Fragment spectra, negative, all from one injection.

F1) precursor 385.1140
385.1142:5[precursor] 282.9431:3 205.1237:20[C13H17O2-] 188.0367:5 174.0177:4 164.0443:4 163.0401:94[C9H7O3-] 130.0878:3 121.0297:4 120.0538:6 119.0503:100[C8H7O-] 113.0244:7[C5H5O3-] 101.0243:6[C4H5O3-] 89.0243:17[C3H5O3-] 71.0138:17[C3H3O2-] 61.9882:12 59.0138:33[C2H3O2-]
Assignment: The ion is C17H21O10-. Likely class: Organooxygen compounds. CE 27.5.

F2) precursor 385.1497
101.0244:3 71.0138:4[C3H3O2-] 59.0138:100[C2H3O2-]
Assignment: The ion is C18H25O9-. CE 27.5.

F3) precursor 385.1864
385.1877:7[precursor] 223.1337:16[C13H19O3-] 205.1231:12[C13H17O2-] 187.1127:6[C13H15O-] 179.1075:5[C11H15O2-] 179.0568:4 165.0919:30[C10H13O2-] 161.0454:7[C6H9O5-] 153.0917:5[C9H13O2-] 123.0454:4[C7H7O2-] 119.0350:19[C4H7O4-] 117.0194:24[C4H5O4-] 113.0244:18[C5H5O3-] 101.0244:29[C4H5O3-] 99.0087:7[C4H3O3-] 89.0244:43[C3H5O3-] 87.0086:5[C3H3O3-] 85.0295:11[C4H5O2-] 73.0293:14[C3H5O2-] 71.0138:48[C3H3O2-] 59.0138:100[C2H3O2-] 57.0345:6[C3H5O-]
Assignment: C19H29O8-; most likely C19H30O8 as [M-H]-. No structure assigned. CE 27.5.

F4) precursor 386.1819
221.0657:5 161.0451:5[C6H9O5-] 123.0451:3 71.0138:3 61.9883:100 59.0138:54[C2H3O2-]
Assignment: Formula only (level 4): ion C18H28NO8-; adduct uncertain. CE 27.5.

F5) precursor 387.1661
165.0918:5[C10H13O2-] 161.0454:9[C6H9O5-] 119.0349:5[C4H7O4-] 113.0243:8[C5H5O3-] 101.0244:12[C4H5O3-] 89.0244:12[C3H5O3-] 85.0295:7[C4H5O2-] 73.0294:4 71.0137:19[C3H3O2-] 61.9882:4 59.0137:100[C2H3O2-]
Assignment: C18H27O9-; most likely C18H28O9 as [M-H]-. No structure assigned. Likely class: Fatty Acyls. CE 27.5.
Chance of each structure for C18H28O9 [M-H]-: 12:4+3O fatty acyl hexoside, O=C(O)CC1CCC(=O)C1CC=CCCOC1OC(CO)C(O)C(O)C1O, p=0.30 | CC=CC(CC1C(=O)CCC1CC(=O)O)OC1OC(CO)C(O)C(O)C1O, p=0.07 | beta-Glucopyranosyl-11-hydroxyjasmonic acid, CC(C=CCC1C(=O)CCC1CC(=O)O)OC1OC(CO)C(O)C(O)C1O, p=0.05 | O=C(O)CC1CCC(=O)C1CC=CCCOC1C(CO)OC(O)C(O)C1O, p=0.04 | CCC=CCC1C(=O)CC(OC2OC(CO)C(O)C(O)C2O)C1CC(=O)O, p=0.04 | something else, p=0.50

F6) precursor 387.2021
387.2020:27[precursor] 225.1498:6[C13H21O3-] 207.1393:5[C13H19O2-] 189.1283:11 179.0561:7 161.0455:17[C6H9O5-] 152.0844:4 149.0455:3 143.0348:6[C6H7O4-] 131.0350:4[C5H7O4-] 119.0349:32[C4H7O4-] 113.0244:31[C5H5O3-] 101.0244:49[C4H5O3-] 95.0138:5[C5H3O2-] 89.0244:74[C3H5O3-] 85.0295:19[C4H5O2-] 83.0136:5[C4H3O2-] 73.0294:11[C3H5O2-] 71.0138:73[C3H3O2-] 59.0138:100[C2H3O2-] 58.0058:4 55.0188:3[C3H3O-]
Assignment: Level 3: related to the [M-H]- ion of 2-(6-hydroxy-2,6-dimethylocta-2,7-dienoxy)-6-(hydroxymethyl)oxane-3,4,5-triol, C=CC(C)(O)CCC=C(C)COC1OC(CO)C(O)C(O)C1O, with +C3H4O (+56.0262 Da). (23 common, 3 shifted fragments) Formula C19H32O8, [M-H]-. CE 27.5.

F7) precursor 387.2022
387.2023:21[precursor] 225.1497:6[C13H21O3-] 207.1389:4[C13H19O2-] 161.0454:41[C6H9O5-] 159.0297:9[C6H7O5-] 143.0351:5[C6H7O4-] 119.0349:17[C4H7O4-] 113.0244:45[C5H5O3-] 101.0244:73[C4H5O3-] 99.0087:11[C4H3O3-] 95.0138:8[C5H3O2-] 89.0244:37[C3H5O3-] 87.0089:5[C3H3O3-] 85.0294:41[C4H5O2-] 83.0138:12[C4H3O2-] 73.0294:29[C3H5O2-] 71.0138:100[C3H3O2-] 59.0137:64[C2H3O2-] 57.0345:6[C3H5O-] 55.0187:7[C3H3O-]
Assignment: Level 3: related to the [M-H]- ion of a known compound, CC(O)C=CC1C(C)C(OC2OC(CO)C(O)C(O)C2O)C(O)CC1(C)C, with -H2 (-2.0157 Da). 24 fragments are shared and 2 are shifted. Ion C19H31O8-, neutral C19H32O8. CE 27.5.

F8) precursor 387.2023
387.2022:31[precursor] 355.0932:15 343.1765:5 311.1039:26 267.1137:5 161.0455:54[C6H9O5-] 159.0297:8[C6H7O5-] 143.0349:5[C6H7O4-] 119.0349:11[C4H7O4-] 113.0245:45[C5H5O3-] 101.0244:67[C4H5O3-] 99.0089:13[C4H3O3-] 95.0135:7[C5H3O2-] 89.0244:31[C3H5O3-] 87.0088:15[C3H3O3-] 85.0294:41[C4H5O2-] 83.0139:12[C4H3O2-] 73.0294:27[C3H5O2-] 71.0138:100[C3H3O2-] 59.0138:98[C2H3O2-] 57.0344:5[C3H5O-] 55.0188:7[C3H3O-]
Assignment: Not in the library, but it fragments like 2-(6-hydroxy-2,6-dimethylocta-2,7-dienoxy)-6-(hydroxymethyl)oxane-3,4,5-triol (C=CC(C)(O)CCC=C(C)COC1OC(CO)C(O)C(O)C1O) offset by +56.0262 = +C3H4O. (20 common, 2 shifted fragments) Ion C19H31O8-, neutral C19H32O8. The scaffold is a hypothesis. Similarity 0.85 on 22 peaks. CE 27.5.

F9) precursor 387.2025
387.2024:18[precursor] 225.1503:4[C13H21O3-] 207.1393:4[C13H19O2-] 161.0456:35[C6H9O5-] 159.0297:8[C6H7O5-] 143.0347:4[C6H7O4-] 119.0350:15[C4H7O4-] 113.0245:39[C5H5O3-] 101.0244:67[C4H5O3-] 99.0088:11[C4H3O3-] 95.0138:8[C5H3O2-] 89.0245:30[C3H5O3-] 87.0088:4[C3H3O3-] 85.0295:46[C4H5O2-] 83.0139:12[C4H3O2-] 73.0295:27[C3H5O2-] 72.9931:4[C2HO3-] 71.0138:100[C3H3O2-] 59.0138:66[C2H3O2-] 57.0345:6[C3H5O-] 55.0188:8[C3H3O-]
Assignment: Level 3: related to the [M-H]- ion of a known compound, CC(O)C=CC1C(C)C(OC2OC(CO)C(O)C(O)C2O)C(O)CC1(C)C, with -H2 (-2.0157 Da). 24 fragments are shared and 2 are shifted. Likely C19H32O8, observed as [M-H]-. CE 27.5.

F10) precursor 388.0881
273.0770:4 113.0243:3 101.0246:5[C4H5O3-] 89.0244:7[C3H5O3-] 71.0138:9[C3H3O2-] 61.9883:100 59.0138:27[C2H3O2-]
Assignment: Ion formula probably C15H18NO11-. CE 27.5.

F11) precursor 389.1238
341.1019:11 229.0868:4[C14H13O3-] 195.0662:43[C10H11O4-] 194.0538:7 193.0505:90[C10H9O4-] 180.0429:5 178.0271:34[C9H6O4-•] 166.0588:6 165.0556:98[C9H9O3-] 151.0361:5 150.0322:100[C8H6O3-•] 149.0606:17[C9H9O2-] 149.0243:25[C8H5O3-] 137.0245:9[C7H5O3-] 134.0375:63[C8H6O2-•] 122.0375:12[C7H6O2-•] 121.0296:9[C7H5O2-] 113.0245:4[C5H5O3-] 93.0344:6[C6H5O-] 71.0137:7[C3H3O2-] 61.9883:17 59.0139:17[C2H3O2-]
Assignment: The ion is C20H21O8-. CE 27.5.

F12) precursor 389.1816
389.1808:39[precursor] 210.1217:5 209.1181:61[C12H17O3-] 193.0503:15[C10H9O4-] 179.0566:6[C6H11O6-] 165.0555:12[C9H9O3-] 161.0457:8[C6H9O5-] 150.0321:14[C8H6O3-•] 149.0244:7[C8H5O3-] 134.0372:10[C8H6O2-•] 130.0873:9 121.0293:5[C7H5O2-] 119.0350:23[C4H7O4-] 113.0244:22[C5H5O3-] 109.0659:32[C7H9O-] 101.0243:34[C4H5O3-] 89.0244:50[C3H5O3-] 85.0295:14[C4H5O2-] 73.0295:7[C3H5O2-] 71.0138:52[C3H3O2-] 59.0138:100[C2H3O2-] 57.0344:6[C3H5O-]
Assignment: C18H29O9-; most likely C18H30O9 as [M-H]-. No structure assigned. Likely class: Fatty Acyls. CE 27.5.

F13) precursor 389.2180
389.2182:48[precursor] 161.0455:50[C6H9O5-] 159.0298:12[C6H7O5-] 147.1184:4 143.0348:5[C6H7O4-] 119.0350:10[C4H7O4-] 113.0245:41[C5H5O3-] 101.0244:83[C4H5O3-] 99.0088:13[C4H3O3-] 95.0139:7[C5H3O2-] 89.0244:22[C3H5O3-] 87.0087:4 85.0294:46[C4H5O2-] 83.0138:17[C4H3O2-] 73.0294:32[C3H5O2-] 72.9930:4 71.0138:100[C3H3O2-] 59.0138:60[C2H3O2-] 57.0344:5[C3H5O-] 55.0188:9[C3H3O-]
Assignment: C19H33O8-; most likely C19H34O8 as [M-H]-. No structure assigned. Likely class: Prenol lipids. CE 27.5.

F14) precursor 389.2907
374.0398:6 153.1763:6 70.0946:12 70.0906:10 59.0137:100[C2H3O2-]
Assignment: The ion is C21H41O6-. CE 27.5.

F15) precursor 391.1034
376.0930:5 375.0875:13 361.0706:4 360.0629:5 294.0380:5 275.0922:24 231.1024:9 178.0271:100[C9H6O4-•] 177.0193:41[C9H5O4-] 161.0609:8[C10H9O2-] 161.0241:7[C9H5O3-] 139.0401:16[C7H7O3-] 137.0244:45[C7H5O3-] 134.0375:55[C8H6O2-•] 133.0296:53[C8H5O2-] 133.0149:11[C4H5O5-] 121.0294:6[C7H5O2-] 115.0037:25[C4H3O4-] 105.0346:5[C7H5O-] 71.0137:25[C3H3O2-] 61.9882:4 59.0137:5[C2H3O2-]
Assignment: C19H19O9-; most likely C19H20O9 as [M-H]-. No structure assigned. CE 27.5.

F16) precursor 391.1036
391.1040:26[precursor] 365.0877:6 230.0540:8 229.0504:100[C13H9O4-] 228.0423:20 227.0350:39[C13H7O4-] 214.0272:16 203.0338:3 202.0271:23[C11H6O4-•] 201.0558:8[C12H9O3-] 201.0193:16 199.0405:3 185.0597:12 184.0528:74[C12H8O2-•] 183.0451:59[C12H7O2-] 159.0451:11[C10H7O2-] 143.0502:3 101.0245:4 89.0245:4 71.0138:6[C3H3O2-] 59.0138:8[C2H3O2-]
Assignment: C19H19O9-; most likely C19H20O9 as [M-H]-. No structure assigned. CE 27.5.
Chance of each structure for C19H20O9 [M-H]-: isoeleutherol-5-O-glucoside, CC1OC(=O)c2cc3cccc(OC4OC(CO)C(O)C(O)C4O)c3c(O)c21, p=0.21 | something else, p=0.79

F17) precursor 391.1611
391.1613:28[precursor] 373.1485:4 229.0502:4 212.1009:6 211.0976:100[C11H15O4-] 193.0868:6[C11H13O3-] 167.1078:12[C10H15O2-] 149.0972:9[C10H13O-] 128.0352:5 123.0816:59[C8H11O-] 119.0352:13[C4H7O4-] 113.0246:15[C5H5O3-] 109.0659:6[C7H9O-] 101.0245:25[C4H5O3-] 97.0659:22[C6H9O-] 95.0502:5[C6H7O-] 89.0245:32[C3H5O3-] 85.0294:12[C4H5O2-] 73.0294:5[C3H5O2-] 71.0138:45[C3H3O2-] 59.0138:65[C2H3O2-] 57.0345:14[C3H5O-]
Assignment: C17H27O10-; most likely C17H28O10 as [M-H]-. No structure assigned. CE 27.5.

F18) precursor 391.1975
391.1967:30[precursor] 233.0818:4 229.0866:15 123.0450:7[C7H7O2-] 119.0348:5[C4H7O4-] 113.0242:5[C5H5O3-] 101.0244:9[C4H5O3-] 89.0244:10[C3H5O3-] 85.0296:4[C4H5O2-] 73.0295:31[C3H5O2-] 71.0138:11[C3H3O2-] 59.0138:100[C2H3O2-]
Assignment: The ion is C18H31O9-. CE 27.5.

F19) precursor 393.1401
393.1406:14[precursor] 172.0699:3 171.0662:69[C8H11O4-] 128.0797:4 127.0765:100[C7H11O2-] 113.0247:4 101.0245:4 89.0244:4 71.0137:5[C3H3O2-] 59.0138:25[C2H3O2-]
Assignment: C16H25O11-; most likely C16H26O11 as [M-H]-. No structure assigned. CE 27.5.
Chance of each structure for C16H26O11 [M-H]-: CC(=O)OCC1OC(OC(CC(=O)O)(CC(C)C)C(=O)O)C(O)C(O)C1O, p=0.13 | something else, p=0.87

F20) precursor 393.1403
393.1414:30[precursor] 172.0694:5 171.0663:70[C8H11O4-] 128.0798:5 127.0766:100[C7H11O2-] 101.0242:4[C4H5O3-] 73.0294:8[C3H5O2-] 59.0138:15[C2H3O2-]
Assignment: C16H25O11-; most likely C16H26O11 as [M-H]-. No structure assigned. CE 27.5.
Chance of each structure for C16H26O11 [M-H]-: CC(=O)OCC1OC(OC(CC(=O)O)(CC(C)C)C(=O)O)C(O)C(O)C1O, p=0.13 | something else, p=0.87

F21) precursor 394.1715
394.1717:100[precursor] 376.1618:2[C16H26NO9-] 358.1510:2[C16H24NO8-] 322.1511:6[C13H24NO8-] 161.1011:2 160.0980:47[C7H14NO3-] 142.0875:4[C7H12NO2-] 130.0877:2 119.0352:4[C4H7O4-] 113.0609:2 113.0246:5[C5H5O3-] 101.0244:13[C4H5O3-] 89.0244:14[C3H5O3-] 88.0404:7[C3H6NO2-] 85.0659:13[C5H9O-] 85.0295:4[C4H5O2-] 83.0141:2[C4H3O2-] 73.0294:1 71.0138:37[C3H3O2-] 59.0138:33[C2H3O2-]
Assignment: The ion is C16H28NO10-. CE 27.5.

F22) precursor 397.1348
397.1346:53[precursor] 235.0822:16[C9H15O7-] 179.0561:6[C6H11O6-] 161.0453:11[C6H9O5-] 143.0350:7[C6H7O4-] 125.0244:18[C6H5O3-] 119.0349:21[C4H7O4-] 113.0245:24[C5H5O3-] 111.0449:4[C6H7O2-] 101.0244:56[C4H5O3-] 99.0088:6[C4H3O3-] 97.0295:15[C5H5O2-] 95.0137:5[C5H3O2-] 89.0244:59[C3H5O3-] 87.0087:15[C3H3O3-] 85.0294:17[C4H5O2-] 83.0137:9[C4H3O2-] 73.0295:17[C3H5O2-] 72.9932:5[C2HO3-] 71.0138:79[C3H3O2-] 59.0137:100[C2H3O2-] 58.0058:4
Assignment: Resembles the [M-H]- spectrum of Palatinose (O=C(CO)C(O)C(O)C(O)COC1OC(CO)C(O)C(O)C1O, m/z 341.1089); the precursor differs by +C3H4O. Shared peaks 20, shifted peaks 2. That gives C15H26O12 ([M-H]-). The scaffold is a hypothesis. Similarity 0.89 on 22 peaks. CE 27.5.

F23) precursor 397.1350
397.1346:69[precursor] 235.0820:24 221.0664:6[C8H13O7-] 179.0557:6 161.0458:13[C6H9O5-] 143.0349:12[C6H7O4-] 125.0245:21[C6H5O3-] 119.0349:25[C4H7O4-] 113.0244:27[C5H5O3-] 101.0243:70[C4H5O3-] 99.0088:7[C4H3O3-] 97.0295:17[C5H5O2-] 95.0136:6[C5H3O2-] 89.0244:73[C3H5O3-] 87.0086:19[C3H3O3-] 85.0295:19[C4H5O2-] 83.0139:12[C4H3O2-] 73.0294:22[C3H5O2-] 72.9932:8[C2HO3-] 71.0138:88[C3H3O2-] 69.0346:7 59.0138:100[C2H3O2-]
Assignment: Level 3: related to the [M-H]- ion of Palatinose, O=C(CO)C(O)C(O)C(O)COC1OC(CO)C(O)C(O)C1O, with +C3H4O (+56.0262 Da). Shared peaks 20, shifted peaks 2. So [M-H]- of C15H26O12. The formula is firmer than the structure. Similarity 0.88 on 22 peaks. CE 27.5.

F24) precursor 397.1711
397.1707:64[precursor] 337.1860:6 235.1184:64 191.0712:5[C11H11O3-] 161.0455:37[C6H9O5-] 159.0299:13[C6H7O5-] 143.0349:6[C6H7O4-] 119.0352:9[C4H7O4-] 113.0244:41[C5H5O3-] 101.0244:94[C4H5O3-] 99.0089:13[C4H3O3-] 95.0138:8[C5H3O2-] 89.0245:21[C3H5O3-] 87.0087:6[C3H3O3-] 85.0295:47[C4H5O2-] 83.0138:19[C4H3O2-] 73.0294:35[C3H5O2-] 71.0138:100[C3H3O2-] 61.9882:8 59.0138:83[C2H3O2-] 57.0346:8[C3H5O-] 55.0187:9[C3H3O-]
Assignment: The ion is C16H29O11-. CE 27.5.

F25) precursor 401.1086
401.1086:33[precursor] 383.0979:12 285.0979:19 161.0453:10[C6H9O5-] 133.0143:28[C4H5O5-] 124.0485:4 123.0452:97[C7H7O2-] 115.0037:69[C4H3O4-] 72.9931:31[C2HO3-] 71.0138:100[C3H3O2-]
Assignment: C17H21O11-; most likely C17H22O11 as [M-H]-. No structure assigned. CE 27.5.

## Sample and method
Species named by the depositors: Bletilla striata
Mass spectrometer: Q Exactive
Dataset: Reference metabolome of Bletilla striata, several tissues, redundant spectra removed
